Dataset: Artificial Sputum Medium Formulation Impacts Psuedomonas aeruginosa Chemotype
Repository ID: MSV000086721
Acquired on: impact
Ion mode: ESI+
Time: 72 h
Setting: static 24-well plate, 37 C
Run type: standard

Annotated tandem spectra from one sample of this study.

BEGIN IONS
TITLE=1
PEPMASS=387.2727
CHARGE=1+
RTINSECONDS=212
205.130 100 C10H18N2NaO+
178.119 19 C9H17NNaO+
206.134 11
END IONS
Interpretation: Ion formula C20H36N4NaO2+; adduct and structure open. Confidence 0.98.

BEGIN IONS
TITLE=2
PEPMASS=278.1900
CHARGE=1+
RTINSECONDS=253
233.131 100 C18H17+ (C2H7N lost)
191.085 84 C15H11+ (C5H13N lost)
117.070 67 C9H9+
105.070 64 C8H9+
278.190 60 C20H24N+ precursor
91.054 55 C7H7+ benzyl/tropylium
218.109 51
205.100 36 C16H13+ (*C=C1c2ccccc2CCc2ccccc21)
155.086 35 C12H11+
203.085 29
179.085 27 C14H11+ (C6H13N lost)
178.077 25
129.069 21 C10H9+
204.094 20
193.100 17 C15H13+ (C5H11N lost)
115.055 17 C9H7+
234.137 15
192.090 14
206.104 13
219.113 11
141.069 10 C11H9+
156.089 10
END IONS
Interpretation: Putatively Amitriptyline (C20H23N, [M+H]+): c1ccc2c(c1)C(=CCCN(C)C)c1ccccc1CC2. (Benzenoids > Dibenzocycloheptenes)

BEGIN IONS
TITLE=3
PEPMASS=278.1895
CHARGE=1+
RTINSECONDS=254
191.084 100 C15H11+ (C5H13N lost)
233.131 93 C18H17+ (C2H7N lost)
117.070 68 C9H9+
218.108 68
105.070 59 C8H9+
278.190 57 C20H24N+ precursor
91.055 55 C7H7+ benzyl/tropylium
205.100 45 C16H13+ (*C=C1c2ccccc2CCc2ccccc21)
155.085 38 C12H11+
179.084 32 C14H11+ (C6H13N lost)
178.077 27
204.092 26
203.085 22
129.070 22 C10H9+
192.090 18
193.099 15 C15H13+ (C5H11N lost)
234.135 14
219.111 12
115.054 11 C9H7+
217.100 9
141.070 8 C11H9+
207.115 8 C16H15+ (*C=C1c2ccccc2CCc2ccccc21)
END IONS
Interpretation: Level 2: Amitriptyline | C20H23N | [M+H]+ | CN(C)CCC=C1c2ccccc2CCc2ccccc21. Belongs to Benzenoids / Dibenzocycloheptenes.

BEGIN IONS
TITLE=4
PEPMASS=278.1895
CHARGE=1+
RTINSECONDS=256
191.085 100 C15H11+ (C5H13N lost)
233.131 85 C18H17+ (C2H7N lost)
117.070 73 C9H9+
105.070 65 C8H9+
218.108 64
91.055 51 C7H7+ benzyl/tropylium
278.190 47 C20H24N+ precursor
205.100 43 C16H13+ (*C=C1c2ccccc2CCc2ccccc21)
155.085 41 C12H11+
179.084 30 C14H11+ (C6H13N lost)
204.092 28
178.077 25
129.069 21 C10H9+
203.085 20
192.090 20
193.100 14 C15H13+ (C5H11N lost)
234.135 12
115.054 11 C9H7+
219.111 9
217.099 8
141.069 8 C11H9+
206.104 7
END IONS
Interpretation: [M+H]+ of Amitriptyline (C20H23N); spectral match. CN(C)CCC=C1c2ccccc2CCc2ccccc21. Belongs to Dibenzocycloheptenes.

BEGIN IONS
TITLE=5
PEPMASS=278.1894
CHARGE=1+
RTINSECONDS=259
191.085 100 C15H11+ (C5H13N lost)
233.131 89 C18H17+ (C2H7N lost)
117.070 70 C9H9+
105.070 65 C8H9+
218.108 63
91.055 55 C7H7+ benzyl/tropylium
205.100 52 C16H13+ (*C=C1c2ccccc2CCc2ccccc21)
278.190 50 C20H24N+ precursor
155.085 43 C12H11+
179.084 35 C14H11+ (C6H13N lost)
204.092 29
178.077 27
203.085 24
129.069 24 C10H9+
192.090 20
234.135 14
115.054 12 C9H7+
193.099 12 C15H13+ (C5H11N lost)
141.070 9 C11H9+
219.112 9
84.081 8 C5H10N+
217.101 8
END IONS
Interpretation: Amitriptyline, C20H23N, [M+H]+, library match (level 2). SMILES CN(C)CCC=C1c2ccccc2CCc2ccccc21. Compound class: Benzenoids > Dibenzocycloheptenes.

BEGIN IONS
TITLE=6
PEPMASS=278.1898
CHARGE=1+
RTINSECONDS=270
191.085 100 C15H11+ (C5H13N lost)
233.132 87 C18H17+ (C2H7N lost)
218.108 71
117.070 71 C9H9+
105.070 69 C8H9+
91.055 50 C7H7+ benzyl/tropylium
278.190 50 C20H24N+ precursor
205.100 49 C16H13+ (*C=C1c2ccccc2CCc2ccccc21)
155.085 41 C12H11+
179.084 36 C14H11+ (C6H13N lost)
178.077 27
203.085 26
129.069 24 C10H9+
204.092 22
192.092 20
115.054 14 C9H7+
193.099 14 C15H13+ (C5H11N lost)
234.136 12
141.070 11 C11H9+
219.111 10
84.082 10 C5H10N+
118.073 8
END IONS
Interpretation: Amitriptyline, C20H23N, [M+H]+, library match (level 2). SMILES CN(C)CCC=C1c2ccccc2CCc2ccccc21. (Benzenoids > Dibenzocycloheptenes)

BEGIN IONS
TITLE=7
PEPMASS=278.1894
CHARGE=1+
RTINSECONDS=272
233.132 100 C18H17+ (C2H7N lost)
191.085 98 C15H11+ (C5H13N lost)
117.069 85 C9H9+
91.054 83 C7H7+ benzyl/tropylium
218.108 74
105.070 59 C8H9+
278.190 55 C20H24N+ precursor
205.100 53 C16H13+ (*C=C1c2ccccc2CCc2ccccc21)
155.085 50 C12H11+
179.085 35 C14H11+ (C6H13N lost)
203.085 33
129.070 30 C10H9+
204.092 30
192.089 24
115.054 23 C9H7+
234.135 21
178.076 20
193.100 16 C15H13+ (C5H11N lost)
98.974 12
141.070 11 C11H9+
118.072 11
219.115 10
END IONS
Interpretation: Neutral formula C20H23N ([M+H]+); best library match Amitriptyline, SMILES CN(C)CCC=C1c2ccccc2CCc2ccccc21. Class: Benzenoids / Dibenzocycloheptenes.

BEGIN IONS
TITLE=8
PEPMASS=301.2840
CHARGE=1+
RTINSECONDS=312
240.231 100 C15H30NO+ (C2H7NO lost)
241.236 26
160.991 16
268.095 15
183.175 14 C12H23O+
109.101 12 C8H13+
98.976 10
159.124 8
83.088 8
243.060 7
123.116 7 C9H15+
125.071 7
224.995 7
169.061 7
229.040 7
161.994 6
166.130 6
136.009 6
179.000 6
END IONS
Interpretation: Likely formula C17H36N2O2 ([M+H]+, ion C17H37N2O2+). Confidence 0.93.
Ranked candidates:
lauramidopropyl dimethylamine oxide, CCCCCCCCCCCC(=O)NCCC[N+](C)(C)[O-] as [M+H]+ (0.29)
3-(dodecanoylamino)propyl-hydroxy-dimethylazanium, CCCCCCCCCCCC(=O)NCCC[N+](C)(C)O as [M]+ (0.05)
something else (0.66)

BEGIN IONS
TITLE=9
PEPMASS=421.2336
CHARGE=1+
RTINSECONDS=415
421.232 100 C18H39NaO7P+ precursor
321.141 43 C12H27NaO6P+
146.982 40 C2H5NaO4P+
221.056 20
203.044 15 C6H13NaO4P+
322.147 10
232.060 5
127.111 5
71.087 4
266.101 4
293.103 4
335.195 4
221.118 4
283.064 4
297.160 3
305.118 3
97.968 3
259.091 3
277.026 3
END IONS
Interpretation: Formula C18H39O7P, ion [M+Na]+. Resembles Tri(butoxyethyl)phosphate (C(CCC)OCCOP(=O)(OCCOCCCC)OCCOCCCC) but not peak for peak; possibly an isomer. Belongs to Organic phosphoric acids and derivatives.

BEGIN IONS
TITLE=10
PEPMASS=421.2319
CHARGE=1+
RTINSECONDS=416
421.232 100 C18H39NaO7P+ precursor
321.143 55 C12H27NaO6P+
146.982 51 C2H5NaO4P+
221.054 19 C6H15NaO5P+
203.042 9
322.145 9
141.088 5 C6H14NaO2+
323.149 2
140.955 2
210.080 2
91.054 2
222.060 2
64.978 2
124.114 2
397.715 2
137.131 2
187.986 2
247.067 2
331.188 2
341.086 2
105.034 1
265.085 1
END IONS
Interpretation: Likely formula C18H39O7P ([M+Na]+, ion C18H39NaO7P+). Likely class: Organic phosphoric acids and derivatives. Confidence 0.97.
Ranked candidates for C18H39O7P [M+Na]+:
Tri(butoxyethyl)phosphate, CCCCOCCOP(=O)(OCCOCCCC)OCCOCCCC (0.17)
something else (0.83)

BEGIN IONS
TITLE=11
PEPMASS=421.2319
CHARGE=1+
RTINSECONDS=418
421.233 100 C18H39NaO7P+ precursor
321.144 57 C12H27NaO6P+
146.982 35 C2H5NaO4P+
221.055 33 C6H15NaO5P+
203.044 13 C6H13NaO4P+
210.076 11
322.143 5
123.042 5
222.058 3
332.223 3
155.045 3
211.079 3
212.071 3
236.863 3
406.399 3
338.204 3
179.004 3
192.114 3
295.975 3
202.000 2
279.215 2
END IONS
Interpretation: Likely formula C18H39O7P ([M+Na]+, ion C18H39NaO7P+). Likely class: Organic phosphoric acids and derivatives. Confidence 0.96.
Ranked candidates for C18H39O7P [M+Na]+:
Tri(butoxyethyl)phosphate, CCCCOCCOP(=O)(OCCOCCCC)OCCOCCCC (0.17)
something else (0.83)

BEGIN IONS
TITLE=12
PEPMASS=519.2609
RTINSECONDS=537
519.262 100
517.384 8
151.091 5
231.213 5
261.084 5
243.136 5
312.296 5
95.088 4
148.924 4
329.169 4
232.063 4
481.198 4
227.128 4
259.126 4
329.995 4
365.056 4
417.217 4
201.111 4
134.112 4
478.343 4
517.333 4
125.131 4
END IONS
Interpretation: Unassigned.
